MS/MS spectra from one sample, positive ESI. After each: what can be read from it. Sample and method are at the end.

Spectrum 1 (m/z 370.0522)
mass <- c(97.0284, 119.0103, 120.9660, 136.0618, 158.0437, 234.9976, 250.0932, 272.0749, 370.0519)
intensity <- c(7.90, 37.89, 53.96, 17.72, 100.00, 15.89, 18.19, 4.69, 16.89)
assignment <- c("C5H5O2+", "C5H4NaO2+", NA, "C5H6N5+ protonated adenine", "C5H5N5Na+", NA, NA, NA, "precursor")
[M+Na]+, C10H14N5O7P, Nc1ncnc2c1ncn2C1OC(COP(=O)(O)O)C(O)C1O, adenosine 5'-monophosphate [level 2] No standard was run, so an isomer is possible. (Purine nucleotides). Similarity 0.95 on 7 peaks. Retention time: 0.3 min.

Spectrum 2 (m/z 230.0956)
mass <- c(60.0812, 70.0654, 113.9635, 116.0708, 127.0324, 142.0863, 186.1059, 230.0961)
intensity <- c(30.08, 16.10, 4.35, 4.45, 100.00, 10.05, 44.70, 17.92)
assignment <- c("C3H10N+", "C4H8N+", "C3NO2S+", "C5H10NO2+", "C5H7N2S+", "C7H12NO2+ loss of C2H4N2S", "C8H16N3S+ loss of CO2", "precursor")
The ion is C9H16N3O2S+. Likely class: Carboxylic acids and derivatives. Retention time: 0.3 min.

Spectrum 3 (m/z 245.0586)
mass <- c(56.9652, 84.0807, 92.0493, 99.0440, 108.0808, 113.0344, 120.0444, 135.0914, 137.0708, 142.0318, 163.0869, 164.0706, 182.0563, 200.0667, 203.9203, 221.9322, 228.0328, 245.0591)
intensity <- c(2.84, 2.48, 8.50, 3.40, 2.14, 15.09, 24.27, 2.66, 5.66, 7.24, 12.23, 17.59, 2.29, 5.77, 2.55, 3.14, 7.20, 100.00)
assignment <- c(NA, "C5H10N+", "C6H6N+", "C5H7O2+", "C7H10N+", "C4H5N2O2+", "C7H6NO+", "C8H11N2+", "C7H9N2O+", "C6H8NOS+", "C9H11N2O+ loss of H2O3S", "C9H10NO2+ loss of H3NO2S", NA, NA, NA, NA, "C9H10NO4S+ loss of NH3", "precursor")
Ion C9H13N2O4S+, likely [M+H]+ of C9H12N2O4S; structure open. Retention time: 0.5 min.

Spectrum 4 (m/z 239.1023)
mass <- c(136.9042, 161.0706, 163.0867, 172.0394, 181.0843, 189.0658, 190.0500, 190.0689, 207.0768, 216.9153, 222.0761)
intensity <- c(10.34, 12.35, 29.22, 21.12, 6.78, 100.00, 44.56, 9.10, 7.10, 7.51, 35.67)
assignment <- c(NA, "C9H9N2O+ loss of C2H6O3", "C9H11N2O+ loss of C2H4O3", "C10H6NO2+ loss of CH9NO2", NA, "C10H9N2O2+ loss of CH6O2", "C10H8NO3+ loss of CH7NO", NA, "C10H11N2O3+ loss of CH4O", NA, "C11H12NO4+ loss of NH3")
The ion is C11H15N2O4+. Retention time: 2.4 min.

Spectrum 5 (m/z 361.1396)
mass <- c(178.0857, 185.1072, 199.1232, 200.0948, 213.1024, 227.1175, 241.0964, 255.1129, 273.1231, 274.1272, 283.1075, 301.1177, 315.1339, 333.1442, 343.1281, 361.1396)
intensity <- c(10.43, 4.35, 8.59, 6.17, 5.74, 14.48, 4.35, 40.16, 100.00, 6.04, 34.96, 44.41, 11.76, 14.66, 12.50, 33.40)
assignment <- c("C10H12NO2+", "C12H13N2+", "C13H15N2+", NA, "C13H13N2O+", "C14H15N2O+", "C14H13N2O2+", "C15H15N2O2+", "C15H17N2O3+ loss of C3H4O3", NA, "C16H15N2O3+ loss of C2H6O3", "C16H17N2O4+ loss of C2H4O2", "C17H19N2O4+ loss of CH2O2", "C17H21N2O5+ loss of CO", "C18H19N2O5+ loss of H2O", "precursor")
Ion C18H21N2O6+, likely [M+H]+ of C18H20N2O6; structure open. Retention time: 2.8 min.
Structure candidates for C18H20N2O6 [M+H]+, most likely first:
CC1=C(CCC(=O)O)C(=Cc2[nH]c(C=O)c(C)c2CCC(=O)O)NC1=O (in silico): 9%
Cc1c(-c2[nH]c(C=O)c(CCC(=O)O)c2C)[nH]c(C=O)c1CCC(=O)O (in silico): 3%
Cc1c(C=O)[nH]c(-c2[nH]c(C=O)c(C)c2CCC(=O)O)c1CCC(=O)O (in silico): 3%
none of these: 85%

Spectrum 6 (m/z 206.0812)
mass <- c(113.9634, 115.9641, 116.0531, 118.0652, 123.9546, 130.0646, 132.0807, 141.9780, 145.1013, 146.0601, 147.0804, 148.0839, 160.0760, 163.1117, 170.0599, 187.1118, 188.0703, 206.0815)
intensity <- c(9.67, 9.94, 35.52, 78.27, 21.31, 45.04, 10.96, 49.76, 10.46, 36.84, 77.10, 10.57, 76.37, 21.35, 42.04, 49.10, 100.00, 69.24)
assignment <- c(NA, NA, NA, "C8H8N+ loss of C3H4O3", NA, "C9H8N+ loss of C2H4O3", "C9H10N+ loss of C2H2O3", NA, NA, "C9H8NO+ loss of C2H4O2", "C10H11O+ loss of CHNO2", NA, "C10H10NO+ loss of CH2O2", NA, "C11H8NO+ loss of 2 H2O", NA, "C11H10NO2+ loss of H2O", "precursor")
Ion C11H12NO3+, likely [M+H]+ of C11H11NO3; structure open. Retention time: 2.9 min.
Structure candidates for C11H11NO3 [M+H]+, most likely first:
Indolelactic acid, O=C(O)C(O)Cc1c[nH]c2ccccc12: 38%
none of these: 62%

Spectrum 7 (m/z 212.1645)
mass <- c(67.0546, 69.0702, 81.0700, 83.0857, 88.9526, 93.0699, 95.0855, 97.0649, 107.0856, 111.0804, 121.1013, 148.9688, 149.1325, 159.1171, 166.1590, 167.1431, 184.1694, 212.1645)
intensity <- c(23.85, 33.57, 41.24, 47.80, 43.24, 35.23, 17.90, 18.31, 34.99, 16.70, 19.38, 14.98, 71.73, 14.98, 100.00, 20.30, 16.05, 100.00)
assignment <- c("C5H7+", "C5H9+", "C6H9+", "C6H11+", NA, "C7H9+", "C7H11+", "C6H9O+", "C8H11+", "C7H11O+", "C9H13+ loss of C3H9NO2", NA, "C11H17+ loss of CH5NO2", "C12H15+ loss of 2 H2O + NH3", "C11H20N+ loss of CH2O2", "C11H19O+ loss of CH3NO", "C11H22NO+ loss of CO", "precursor")
The ion is C12H22NO2+. Retention time: 3.9 min.

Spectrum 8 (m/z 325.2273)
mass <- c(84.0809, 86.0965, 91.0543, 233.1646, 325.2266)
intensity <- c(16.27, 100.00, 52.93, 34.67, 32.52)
assignment <- c("C5H10N+", "C5H12N+", "C7H7+", "C14H21N2O+ loss of C7H8", "precursor")
The ion is C21H29N2O+. Likely class: Carboxylic acids and derivatives. Retention time: 4.0 min.

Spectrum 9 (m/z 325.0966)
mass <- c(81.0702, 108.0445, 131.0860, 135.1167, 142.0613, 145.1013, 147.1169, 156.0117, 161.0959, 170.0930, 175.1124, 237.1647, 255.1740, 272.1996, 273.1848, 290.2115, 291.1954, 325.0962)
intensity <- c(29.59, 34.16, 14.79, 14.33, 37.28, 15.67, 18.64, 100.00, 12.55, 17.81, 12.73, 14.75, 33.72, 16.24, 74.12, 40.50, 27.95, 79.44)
assignment <- c("C6H9+", "C6H6NO+", "C10H11+", "C10H15+", "C5H8N3O2+", "C11H13+", "C11H15+", "C6H6NO2S+", "C11H13O+", "C7H12N3O2+", NA, NA, NA, NA, NA, NA, NA, "precursor")
Ion C13H17N4O4S+, likely [M+H]+ of C13H16N4O4S; structure open. Likely class: Benzene and substituted derivatives. Retention time: 4.1 min.

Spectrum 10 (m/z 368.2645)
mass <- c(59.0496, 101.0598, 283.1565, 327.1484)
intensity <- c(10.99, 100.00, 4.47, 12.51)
assignment <- c("C3H7O+", "C5H9O2+", NA, NA)
Ion C17H38NO7+, likely [M+NH4]+ of C17H34O7; structure open. Likely class: Organooxygen compounds. Retention time: 4.3 min.
Structure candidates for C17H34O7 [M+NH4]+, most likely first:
CC(=O)OCC(C)OCC(C)OCC(C)OCC(C)OCC(C)O (in silico): 7%
CC(=O)OC(C)COC(C)COC(C)COC(C)COC(C)CO (in silico): 5%
none of these: 88%

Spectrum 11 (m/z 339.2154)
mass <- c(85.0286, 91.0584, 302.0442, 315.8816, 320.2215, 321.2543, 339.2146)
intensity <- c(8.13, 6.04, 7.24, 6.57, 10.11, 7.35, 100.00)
No confident match or formula. Retention time: 4.4 min.

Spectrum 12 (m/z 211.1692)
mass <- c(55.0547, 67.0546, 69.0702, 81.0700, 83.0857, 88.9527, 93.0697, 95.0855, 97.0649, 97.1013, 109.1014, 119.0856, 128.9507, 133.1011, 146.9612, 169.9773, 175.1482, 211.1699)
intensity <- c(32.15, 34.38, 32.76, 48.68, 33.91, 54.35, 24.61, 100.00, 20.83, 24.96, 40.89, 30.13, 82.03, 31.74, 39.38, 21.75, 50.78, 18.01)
assignment <- c("C4H7+", "C5H7+", "C5H9+", "C6H9+", "C6H11+", NA, "C7H9+", "C7H11+", "C6H9O+", "C7H13+", "C8H13+", NA, NA, "C10H13+ loss of C3H10O2", NA, NA, "C13H19+ loss of 2 H2O", "precursor")
The ion is C13H23O2+. Retention time: 4.6 min.

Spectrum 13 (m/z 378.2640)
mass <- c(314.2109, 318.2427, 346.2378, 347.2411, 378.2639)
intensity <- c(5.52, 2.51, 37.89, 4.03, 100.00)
assignment <- c("C20H28NO2+ loss of C2H8O2", "C20H32NO2+ loss of C2H4O2", "C21H32NO3+ loss of CH4O", NA, "precursor")
Ion C22H36NO4+, likely [M+H]+ of C22H35NO4; structure open. Retention time: 4.7 min.
Structure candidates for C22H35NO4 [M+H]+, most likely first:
CCN1CC2CCC(OC)C34C2CC(C13)C1(O)CC(OC)C2CC4C1C2O: 21%
none of these: 79%

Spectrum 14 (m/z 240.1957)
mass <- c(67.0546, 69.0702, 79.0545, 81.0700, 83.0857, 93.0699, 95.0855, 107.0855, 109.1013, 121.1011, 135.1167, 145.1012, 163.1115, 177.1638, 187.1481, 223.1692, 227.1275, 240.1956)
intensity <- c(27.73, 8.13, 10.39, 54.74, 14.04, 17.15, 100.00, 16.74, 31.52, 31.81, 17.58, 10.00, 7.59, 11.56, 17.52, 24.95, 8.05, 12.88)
assignment <- c("C5H7+", "C5H9+", "C6H7+", "C6H9+", "C6H11+", "C7H9+", "C7H11+", "C8H11+", "C8H13+", "C9H13+", "C10H15+", "C11H13+ loss of C3H13NO2", "C11H15O+ loss of C3H11NO", "C13H21+ loss of CH5NO2", "C14H19+ loss of 2 H2O + NH3", "C14H23O2+ loss of NH3", NA, "precursor")
The ion is C14H26NO2+. Retention time: 4.8 min.

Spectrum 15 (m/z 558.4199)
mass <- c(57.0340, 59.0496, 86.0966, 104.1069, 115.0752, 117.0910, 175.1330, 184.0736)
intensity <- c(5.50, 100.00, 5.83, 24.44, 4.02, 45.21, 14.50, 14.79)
assignment <- c("C3H5O+", "C3H7O+", NA, NA, "C6H11O2+", "C6H13O2+", "C9H19O3+", "C9H12O4+•")
The ion is C27H60NO10+. Retention time: 5.0 min.

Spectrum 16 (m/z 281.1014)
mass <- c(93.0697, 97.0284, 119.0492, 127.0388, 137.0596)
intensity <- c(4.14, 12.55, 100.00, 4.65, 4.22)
assignment <- c("C7H9+", "C5H5O2+", "C8H7O+", "C6H7O3+", "C8H9O2+")
The ion is C14H17O6+. Retention time: 5.1 min.

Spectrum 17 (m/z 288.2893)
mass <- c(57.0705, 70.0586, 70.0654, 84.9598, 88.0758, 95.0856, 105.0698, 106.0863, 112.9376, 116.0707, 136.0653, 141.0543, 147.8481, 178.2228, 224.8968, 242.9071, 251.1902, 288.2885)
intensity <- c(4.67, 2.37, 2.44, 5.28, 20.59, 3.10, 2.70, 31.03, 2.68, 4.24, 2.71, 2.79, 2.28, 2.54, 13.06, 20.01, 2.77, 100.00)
assignment <- c("C4H9+", NA, NA, NA, NA, "C7H11+", NA, NA, NA, NA, NA, NA, NA, NA, NA, NA, NA, "precursor")
The ion is C17H38NO2+. Retention time: 5.3 min.

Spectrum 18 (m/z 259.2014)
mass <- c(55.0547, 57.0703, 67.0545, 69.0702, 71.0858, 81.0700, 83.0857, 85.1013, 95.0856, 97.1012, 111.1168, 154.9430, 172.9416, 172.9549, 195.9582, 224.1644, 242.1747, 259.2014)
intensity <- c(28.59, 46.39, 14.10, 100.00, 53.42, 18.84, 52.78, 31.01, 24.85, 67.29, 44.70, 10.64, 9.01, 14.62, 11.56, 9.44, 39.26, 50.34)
assignment <- c("C4H7+", "C4H9+", "C5H7+", "C5H9+", "C5H11+", "C6H9+", "C6H11+", "C6H13+", "C7H11+", "C7H13+", "C8H15+", NA, NA, NA, NA, "C13H22NO2+ loss of H2O + NH3", "C13H24NO3+ loss of NH3", "precursor")
The ion is C13H27N2O3+. Retention time: 5.3 min.

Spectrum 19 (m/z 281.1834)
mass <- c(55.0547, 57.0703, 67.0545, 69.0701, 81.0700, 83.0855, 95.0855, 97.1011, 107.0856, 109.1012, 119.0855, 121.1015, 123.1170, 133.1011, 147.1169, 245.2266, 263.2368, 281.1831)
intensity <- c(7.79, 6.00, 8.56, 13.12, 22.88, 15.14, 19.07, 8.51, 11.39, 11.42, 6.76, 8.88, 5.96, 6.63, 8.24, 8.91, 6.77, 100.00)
assignment <- c("C4H7+", "C4H9+", "C5H7+", "C5H9+", "C6H9+", "C6H11+", "C7H11+", "C7H13+", "C8H11+", "C8H13+", "C9H11+", "C9H13+", "C9H15+", "C10H13+", "C11H15+", NA, NA, "precursor")
The ion is C13H26N2NaO3+. This ion alone may not settle the call. Retention time: 5.3 min.

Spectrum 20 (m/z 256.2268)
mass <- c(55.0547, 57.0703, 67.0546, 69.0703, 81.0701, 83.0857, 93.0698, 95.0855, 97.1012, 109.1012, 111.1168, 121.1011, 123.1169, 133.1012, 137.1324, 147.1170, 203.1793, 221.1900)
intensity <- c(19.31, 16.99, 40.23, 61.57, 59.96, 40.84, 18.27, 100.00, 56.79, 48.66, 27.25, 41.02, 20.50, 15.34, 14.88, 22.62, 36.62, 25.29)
assignment <- c("C4H7+", "C4H9+", "C5H7+", "C5H9+", "C6H9+", "C6H11+", "C7H9+", "C7H11+", "C7H13+", "C8H13+", "C8H15+", "C9H13+", "C9H15+", "C10H13+", "C10H17+", NA, "C15H23+ loss of 2 H2O + NH3", "C15H25O+ loss of H2O + NH3")
Ion C15H30NO2+, likely [M+NH4]+ of C15H26O2; structure open. Retention time: 5.5 min.

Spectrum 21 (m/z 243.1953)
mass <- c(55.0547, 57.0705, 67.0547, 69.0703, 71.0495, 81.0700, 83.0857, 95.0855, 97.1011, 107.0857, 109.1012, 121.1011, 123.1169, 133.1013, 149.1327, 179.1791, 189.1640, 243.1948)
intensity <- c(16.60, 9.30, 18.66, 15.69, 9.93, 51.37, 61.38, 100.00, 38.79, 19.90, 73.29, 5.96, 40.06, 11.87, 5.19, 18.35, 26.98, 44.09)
assignment <- c("C4H7+", "C4H9+", "C5H7+", "C5H9+", "C4H7O+", "C6H9+", "C6H11+", "C7H11+", "C7H13+", "C8H11+", "C8H13+", "C9H13+", "C9H15+", "C10H13+", "C11H17+ loss of C3H10O3", "C13H23+ loss of CH2O2 + H2O", "C14H21+ loss of 3 H2O", "precursor")
Ion C14H27O3+, likely [M+H]+ of C14H26O3; structure open. Likely class: Fatty Acyls. Retention time: 5.5 min.
Structure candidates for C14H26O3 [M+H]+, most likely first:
13-keto myristic acid, CC(=O)CCCCCCCCCCCC(=O)O: 12%
none of these: 88%

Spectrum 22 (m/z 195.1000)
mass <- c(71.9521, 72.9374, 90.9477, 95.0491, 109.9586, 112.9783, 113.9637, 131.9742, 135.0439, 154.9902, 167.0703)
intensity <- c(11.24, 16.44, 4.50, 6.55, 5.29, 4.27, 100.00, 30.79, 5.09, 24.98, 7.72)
Not annotated. Retention time: 5.6 min.

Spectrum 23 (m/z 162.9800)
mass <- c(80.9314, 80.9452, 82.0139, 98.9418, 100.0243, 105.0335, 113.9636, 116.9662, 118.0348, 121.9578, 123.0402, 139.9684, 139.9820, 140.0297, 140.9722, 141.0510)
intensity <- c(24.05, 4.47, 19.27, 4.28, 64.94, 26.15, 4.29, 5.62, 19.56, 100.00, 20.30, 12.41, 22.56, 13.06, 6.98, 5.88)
Unknown. Retention time: 5.7 min.

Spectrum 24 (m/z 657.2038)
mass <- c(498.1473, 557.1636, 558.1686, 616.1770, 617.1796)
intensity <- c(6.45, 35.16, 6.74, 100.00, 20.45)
No annotation. Retention time: 5.9 min.

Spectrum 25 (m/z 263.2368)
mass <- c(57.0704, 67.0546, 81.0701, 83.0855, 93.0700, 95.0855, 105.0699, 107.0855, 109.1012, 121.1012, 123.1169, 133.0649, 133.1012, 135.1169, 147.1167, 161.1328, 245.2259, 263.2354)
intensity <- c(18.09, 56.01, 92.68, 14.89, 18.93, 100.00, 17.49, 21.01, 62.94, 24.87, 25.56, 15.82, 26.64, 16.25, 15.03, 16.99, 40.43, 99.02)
assignment <- c("C4H9+", "C5H7+", "C6H9+", "C6H11+", "C7H9+", "C7H11+", "C8H9+", "C8H11+", "C8H13+", "C9H13+", "C9H15+", NA, "C10H13+", "C10H15+", "C11H15+", "C12H17+", "C18H29+ loss of H2O", "precursor")
Neutral formula C18H30O ([M+H]+); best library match 2,4,6-Tri-tert-butylphenol, SMILES CC(C)(C)c1cc(C(C)(C)C)c(O)c(C(C)(C)C)c1. Compound class: Benzene and substituted derivatives. Retention time: 5.9 min.

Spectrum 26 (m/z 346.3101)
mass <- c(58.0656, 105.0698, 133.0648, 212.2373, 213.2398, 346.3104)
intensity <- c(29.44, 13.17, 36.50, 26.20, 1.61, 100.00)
assignment <- c("C3H8N+", "C8H9+", "C9H9O+", "C14H30N+", NA, "precursor")
Ion C23H40NO+, likely [M]+ of C23H40NO; structure open. Retention time: 6.0 min.
Structure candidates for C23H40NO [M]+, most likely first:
CCCCCCCCCCCC[N+](C)(C)Cc1ccc(C(C)=O)cc1 (in silico): 20%
dodecyl-dimethyl-[(2R)-1-oxo-1-phenylpropan-2-yl]azanium, CCCCCCCCCCCC[N+](C)(C)C(C)C(=O)c1ccccc1: 3%
none of these: 77%

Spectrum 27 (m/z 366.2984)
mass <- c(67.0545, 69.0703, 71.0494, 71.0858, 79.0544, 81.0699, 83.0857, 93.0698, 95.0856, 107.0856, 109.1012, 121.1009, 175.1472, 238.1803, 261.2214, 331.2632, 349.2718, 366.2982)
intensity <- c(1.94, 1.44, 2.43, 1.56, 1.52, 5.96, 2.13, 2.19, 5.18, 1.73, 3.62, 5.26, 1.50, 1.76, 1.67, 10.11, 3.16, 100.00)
assignment <- c("C5H7+", "C5H9+", "C4H7O+", "C5H11+", "C6H7+", "C6H9+", "C6H11+", "C7H9+", "C7H11+", "C8H11+", "C8H13+", "C9H13+", "C13H19+", "C14H24NO2+", "C18H29O+", "C22H35O2+ loss of H2O + NH3", NA, "precursor")
The ion is C22H40NO3+. Retention time: 6.0 min.

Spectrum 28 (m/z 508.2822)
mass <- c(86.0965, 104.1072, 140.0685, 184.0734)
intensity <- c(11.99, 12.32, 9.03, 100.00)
assignment <- c("C5H12N+", "C5H14NO+", NA, "C5H15NO4P+")
The ion is C27H43NO6P+. This ion alone may not settle the call. Retention time: 6.0 min.

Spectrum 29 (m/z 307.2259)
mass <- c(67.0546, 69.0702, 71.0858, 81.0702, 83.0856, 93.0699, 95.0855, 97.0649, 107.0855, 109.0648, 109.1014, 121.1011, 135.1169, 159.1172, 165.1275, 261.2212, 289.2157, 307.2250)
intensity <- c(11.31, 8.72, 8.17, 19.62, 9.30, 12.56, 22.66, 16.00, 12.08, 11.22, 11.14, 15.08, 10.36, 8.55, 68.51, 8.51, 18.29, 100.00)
assignment <- c("C5H7+", "C5H9+", "C5H11+", "C6H9+", "C6H11+", "C7H9+", "C7H11+", "C6H9O+", "C8H11+", "C7H9O+", "C8H13+", "C9H13+", "C10H15+", NA, "C11H17O+", NA, "C19H29O2+ loss of H2O", "precursor")
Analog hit: FA 18:4 | [M+H]+ | delta +30.0106 | +CH2O. Formula C19H30O3, [M+H]+. The scaffold is a hypothesis. Retention time: 6.2 min.

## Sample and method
Species: Mus musculus
Acquired on: Q Exactive
Preparation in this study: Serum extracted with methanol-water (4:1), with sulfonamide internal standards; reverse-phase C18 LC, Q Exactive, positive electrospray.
Strain: C57BL/6N
Extract: methanol-water (4:1)
Treatment: control (no sleep deprivation)
Health: healthy
Material: serum
Method: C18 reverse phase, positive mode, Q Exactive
Project: ONR Primary - plasma
Accession: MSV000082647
